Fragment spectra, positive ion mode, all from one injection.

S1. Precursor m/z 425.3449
189.1651 999 C14H21+
119.0861 238 C9H11+
147.1178 237 C11H15+
159.1176 185 C12H15+
121.1016 173 C9H13+
133.1007 172 C10H13+
425.3436 171 C29H45O2+ (precursor)
203.1820 164
175.1485 130 C13H19+
173.1344 128
Call: Composition C29H45O2+; not identified further. Likely class: Prenol lipids. (p = 1.00). Eluted at 5.9 min.

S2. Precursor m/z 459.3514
187.1488 999 C14H19+
233.1552 833 C15H21O2+
177.1646 726 C13H21+
121.1014 596 C9H13+
173.1330 596 C13H17+
201.1647 590 C15H21+
189.1646 578 C14H21+
395.3325 486 C28H43O+
147.1171 471 C11H15+
159.1179 418 C12H15+
Call: Composition C29H47O4+; not identified further. Likely class: Prenol lipids. (p = 1.00). Eluted at 6.2 min.

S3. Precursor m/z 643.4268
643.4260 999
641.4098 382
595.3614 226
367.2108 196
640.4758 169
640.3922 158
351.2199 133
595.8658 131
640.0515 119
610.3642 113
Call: Unknown. Eluted at 6.8 min.

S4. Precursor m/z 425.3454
161.1334 999 C12H17+
189.1651 936 C14H21+
119.0863 915 C9H11+
121.1016 891 C9H13+
149.1320 849 C11H17+
133.1018 848 C10H13+
175.1503 731
135.1177 711 C10H15+
147.1170 684 C11H15+
107.0851 658 C8H11+
Call: Composition C29H45O2+; not identified further. (p = 0.99). Eluted at 7.1 min.

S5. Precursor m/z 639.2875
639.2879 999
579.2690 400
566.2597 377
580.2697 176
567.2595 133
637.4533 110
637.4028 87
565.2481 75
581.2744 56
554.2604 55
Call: No confident match or formula. Eluted at 7.6 min.

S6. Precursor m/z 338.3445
97.1011 999 C7H13+
135.1172 990 C10H15+
83.0854 921 C6H11+
121.1012 754 C9H13+
338.3443 672 C22H44NO+ (precursor)
107.0852 665 C8H11+
149.1332 619 C11H17+
95.0852 610 C7H11+
114.0915 572 C6H12NO+
100.0759 553 C5H10NO+
Call: [M+H]+ of FA 22:1 amide, C22H43NO; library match, given at the level the spectrum supports. The chain is known only by its carbons and double bonds. Class: fatty acid amide. Eluted at 9.1 min.

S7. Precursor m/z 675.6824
338.3441 999 C22H44NO+
321.3188 279
339.3474 228
303.3054 192 C22H39+
135.1173 84 C10H15+
322.3202 63
111.1176 49 C8H15+
304.3106 48
97.1013 45 C7H13+
212.2018 43 C13H26NO+
Call: Composition C44H87N2O2+; not identified further. Likely class: Fatty Acyls. (p = 0.99). Eluted at 9.1 min.

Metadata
Source: Ceratotherium simum simum
MS platform: maXis
Study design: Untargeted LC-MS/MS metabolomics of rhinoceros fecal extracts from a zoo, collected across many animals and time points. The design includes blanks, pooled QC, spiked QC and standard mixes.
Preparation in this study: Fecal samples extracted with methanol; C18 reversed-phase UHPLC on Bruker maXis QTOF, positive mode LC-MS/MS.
Extract: methanol
Method: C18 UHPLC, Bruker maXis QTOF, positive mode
Material: feces
Study: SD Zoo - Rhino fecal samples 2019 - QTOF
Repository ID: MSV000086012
